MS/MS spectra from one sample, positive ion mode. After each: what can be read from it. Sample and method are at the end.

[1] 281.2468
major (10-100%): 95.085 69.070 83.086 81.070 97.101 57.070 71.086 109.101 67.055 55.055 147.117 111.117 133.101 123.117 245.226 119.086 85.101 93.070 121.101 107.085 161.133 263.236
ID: Ion formula C18H33O2+; adduct and structure open. Retention time: 6.0 min.
Peaks: 55.055: C4H7+; 57.070: C4H9+; 67.055: C5H7+; 69.070: C5H9+; 71.086: C5H11+; 81.070: C6H9+; 83.086: C6H11+; 85.101: C6H13+; 93.070: C7H9+; 95.085: C7H11+; 97.101: C7H13+; 107.085: C8H11+; 109.101: C8H13+; 111.117: C8H15+; 119.086: C9H11+; 121.101: C9H13+; 123.117: C9H15+; 133.101: C10H13+; 147.117: C11H15+; 245.226: C18H29+; 263.236: C18H31O+

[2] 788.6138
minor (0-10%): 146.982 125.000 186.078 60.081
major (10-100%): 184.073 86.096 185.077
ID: Lipid PC 36:1 (C44H86NO8P, [M+H]+); chains and positions are not fixed. Retention time: 6.0 min.
Peaks: 86.096: C5H12N+; 184.073: C5H15NO4P+

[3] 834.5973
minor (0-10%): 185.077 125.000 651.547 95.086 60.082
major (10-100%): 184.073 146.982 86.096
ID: Lipid PC 40:6 (C48H84NO8P, [M+H]+); chains and positions are not fixed. Retention time: 6.1 min.
Peaks: 86.096: C5H12N+; 125.000: C2H6O4P+; 184.073: C5H15NO4P+

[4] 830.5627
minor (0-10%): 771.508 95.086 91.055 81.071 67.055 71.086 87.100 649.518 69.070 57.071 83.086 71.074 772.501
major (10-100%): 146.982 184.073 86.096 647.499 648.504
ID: C46H82NNaO8P+; most likely C46H82NO8P as [M+Na]+. No structure assigned. Likely class: Glycerophospholipids. Retention time: 6.1 min.
Peaks: 67.055: C5H7+; 71.086: C5H11+; 81.071: C6H9+; 86.096: C5H12N+; 91.055: C7H7+; 95.086: C7H11+; 146.982: C2H5NaO4P+

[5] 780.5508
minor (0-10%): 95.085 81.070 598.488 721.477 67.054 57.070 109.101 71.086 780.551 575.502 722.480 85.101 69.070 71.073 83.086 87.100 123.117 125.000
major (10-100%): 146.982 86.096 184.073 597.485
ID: Ion formula C42H80NNaO8P+; adduct and structure open. Retention time: 6.2 min.
Peaks: 57.070: C4H9+; 67.054: C5H7+; 71.086: C5H11+; 81.070: C6H9+; 86.096: C5H12N+; 95.085: C7H11+; 109.101: C8H13+; 146.982: C2H5NaO4P+; 721.477: C39H71NaO8P+; 780.551: precursor

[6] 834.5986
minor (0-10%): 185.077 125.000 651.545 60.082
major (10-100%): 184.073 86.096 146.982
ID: Lipid PC 40:6 (C48H84NO8P, [M+H]+); chains and positions are not fixed. Retention time: 6.2 min.
Peaks: 86.096: C5H12N+; 125.000: C2H6O4P+; 184.073: C5H15NO4P+

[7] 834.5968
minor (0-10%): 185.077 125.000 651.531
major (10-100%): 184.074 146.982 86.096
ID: Lipid PC 40:6 (C48H84NO8P, [M+H]+); chains and positions are not fixed. Retention time: 6.4 min.
Peaks: 86.096: C5H12N+; 184.074: C5H15NO4P+

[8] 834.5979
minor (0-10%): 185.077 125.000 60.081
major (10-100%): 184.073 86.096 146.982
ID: Lipid PC 40:6 (C48H84NO8P, [M+H]+); chains and positions are not fixed. Retention time: 6.6 min.
Peaks: 86.096: C5H12N+; 125.000: C2H6O4P+; 184.073: C5H15NO4P+

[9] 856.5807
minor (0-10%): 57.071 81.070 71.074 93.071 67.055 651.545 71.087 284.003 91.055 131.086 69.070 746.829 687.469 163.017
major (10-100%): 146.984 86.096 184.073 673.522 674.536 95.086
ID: Lipid PC 40:6 (C48H84NO8P, [M+Na]+); chains and positions are not fixed. Retention time: 6.6 min.
Peaks: 57.071: C4H9+; 67.055: C5H7+; 81.070: C6H9+; 86.096: C5H12N+; 93.071: C7H9+; 95.086: C7H11+; 146.984: C4H4O4P+; 673.522: C45H69O4+

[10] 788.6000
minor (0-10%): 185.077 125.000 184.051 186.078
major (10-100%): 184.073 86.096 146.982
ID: Unassigned. Retention time: 6.8 min.

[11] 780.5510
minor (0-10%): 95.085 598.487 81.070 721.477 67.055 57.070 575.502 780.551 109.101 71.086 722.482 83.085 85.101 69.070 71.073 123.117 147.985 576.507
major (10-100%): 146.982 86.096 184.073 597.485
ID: C42H80NNaO8P+; most likely C42H80NO8P as [M+Na]+. No structure assigned. Retention time: 6.9 min.
Peaks: 57.070: C4H9+; 67.055: C5H7+; 71.086: C5H11+; 81.070: C6H9+; 86.096: C5H12N+; 95.085: C7H11+; 109.101: C8H13+; 146.982: C2H5NaO4P+; 721.477: C39H71NaO8P+; 780.551: precursor

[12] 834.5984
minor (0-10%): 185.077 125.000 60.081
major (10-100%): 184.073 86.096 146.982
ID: Lipid PC 40:6 (C48H84NO8P, [M+H]+); chains and positions are not fixed. Retention time: 6.9 min.
Peaks: 86.096: C5H12N+; 125.000: C2H6O4P+; 184.073: C5H15NO4P+

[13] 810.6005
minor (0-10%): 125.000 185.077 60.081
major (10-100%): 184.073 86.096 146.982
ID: C46H85NO8P+; most likely C46H84NO8P as [M+H]+. No structure assigned. Retention time: 6.9 min.
Peaks: 86.096: C5H12N+; 125.000: C2H6O4P+; 184.073: C5H15NO4P+

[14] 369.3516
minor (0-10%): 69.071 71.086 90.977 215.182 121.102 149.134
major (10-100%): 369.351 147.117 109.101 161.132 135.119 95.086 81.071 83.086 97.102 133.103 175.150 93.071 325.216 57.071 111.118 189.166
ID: Ion formula C27H45+; adduct and structure open. Retention time: 7.0 min.
Peaks: 57.071: C4H9+; 69.071: C5H9+; 71.086: C5H11+; 81.071: C6H9+; 83.086: C6H11+; 93.071: C7H9+; 95.086: C7H11+; 97.102: C7H13+; 109.101: C8H13+; 111.118: C8H15+; 121.102: C9H13+; 147.117: C11H15+; 161.132: C12H17+; 369.351: precursor

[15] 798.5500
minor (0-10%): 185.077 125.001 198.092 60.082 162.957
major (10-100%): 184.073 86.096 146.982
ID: Not annotated. Retention time: 7.0 min.

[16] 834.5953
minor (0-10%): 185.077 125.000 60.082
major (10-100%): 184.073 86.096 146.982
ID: Lipid PC 40:6 (C48H84NO8P, [M+H]+); chains and positions are not fixed. Retention time: 7.1 min.
Peaks: 86.096: C5H12N+; 125.000: C2H6O4P+; 184.073: C5H15NO4P+

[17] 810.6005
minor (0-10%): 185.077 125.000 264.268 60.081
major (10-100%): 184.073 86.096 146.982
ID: C46H85NO8P+; most likely C46H84NO8P as [M+H]+. No structure assigned. Retention time: 7.1 min.
Peaks: 86.096: C5H12N+; 125.000: C2H6O4P+; 184.073: C5H15NO4P+

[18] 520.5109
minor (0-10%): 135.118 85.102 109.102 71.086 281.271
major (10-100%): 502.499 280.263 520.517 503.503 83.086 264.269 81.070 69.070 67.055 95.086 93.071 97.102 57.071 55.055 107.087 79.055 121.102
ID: Cer 18:1;O2/16:0, C34H67NO3, [M+H-H2O]+; ceramide by its class-specific fragments. Retention time: 7.2 min.
Peaks: 55.055: C4H7+; 57.071: C4H9+; 67.055: C5H7+; 69.070: C5H9+; 71.086: C5H11+; 79.055: C6H7+; 81.070: C6H9+; 83.086: C6H11+; 85.102: C6H13+; 93.071: C7H9+; 95.086: C7H11+; 97.102: C7H13+; 107.087: C8H11+; 109.102: C8H13+; 121.102: C9H13+; 135.118: C10H15+; 264.269: C18H34N+; 280.263: C18H34NO+; 502.499: C34H64NO+

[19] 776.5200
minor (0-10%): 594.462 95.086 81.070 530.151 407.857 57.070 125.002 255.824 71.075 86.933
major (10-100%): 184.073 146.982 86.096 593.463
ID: Ion formula C42H76NNaO8P+; adduct and structure open. Retention time: 7.2 min.
Peaks: 86.096: C5H12N+; 146.982: C2H5NaO4P+

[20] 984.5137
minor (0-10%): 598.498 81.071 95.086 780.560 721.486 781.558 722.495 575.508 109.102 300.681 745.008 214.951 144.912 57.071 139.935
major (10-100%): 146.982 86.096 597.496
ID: No confident match or formula. Retention time: 7.3 min.

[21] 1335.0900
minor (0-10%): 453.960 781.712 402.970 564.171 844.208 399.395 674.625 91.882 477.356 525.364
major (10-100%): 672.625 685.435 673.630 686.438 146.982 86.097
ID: Unknown. Retention time: 7.3 min.

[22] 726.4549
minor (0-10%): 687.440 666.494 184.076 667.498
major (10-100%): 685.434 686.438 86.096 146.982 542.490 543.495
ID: Unassigned. Retention time: 7.3 min.

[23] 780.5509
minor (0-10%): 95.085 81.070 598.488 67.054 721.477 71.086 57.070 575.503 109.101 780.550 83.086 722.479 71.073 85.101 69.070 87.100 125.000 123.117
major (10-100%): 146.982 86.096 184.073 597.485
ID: C42H80NNaO8P+; most likely C42H80NO8P as [M+Na]+. No structure assigned. Retention time: 7.4 min.
Peaks: 57.070: C4H9+; 67.054: C5H7+; 71.086: C5H11+; 81.070: C6H9+; 86.096: C5H12N+; 95.085: C7H11+; 109.101: C8H13+; 146.982: C2H5NaO4P+; 721.477: C39H71NaO8P+; 780.550: precursor

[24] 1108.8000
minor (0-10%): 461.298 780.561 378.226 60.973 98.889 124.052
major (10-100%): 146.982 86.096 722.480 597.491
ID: Unassigned. Retention time: 7.5 min.

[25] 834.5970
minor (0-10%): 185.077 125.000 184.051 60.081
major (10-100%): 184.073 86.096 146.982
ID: Lipid PC 40:6 (C48H84NO8P, [M+H]+); chains and positions are not fixed. Retention time: 7.5 min.
Peaks: 86.096: C5H12N+; 125.000: C2H6O4P+; 184.073: C5H15NO4P+

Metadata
Organism: Homo sapiens
Acquired on: Q Exactive
Preparation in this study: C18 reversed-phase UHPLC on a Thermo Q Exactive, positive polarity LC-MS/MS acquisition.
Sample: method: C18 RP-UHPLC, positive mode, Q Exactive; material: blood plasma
Dataset: ONR HumanStudy
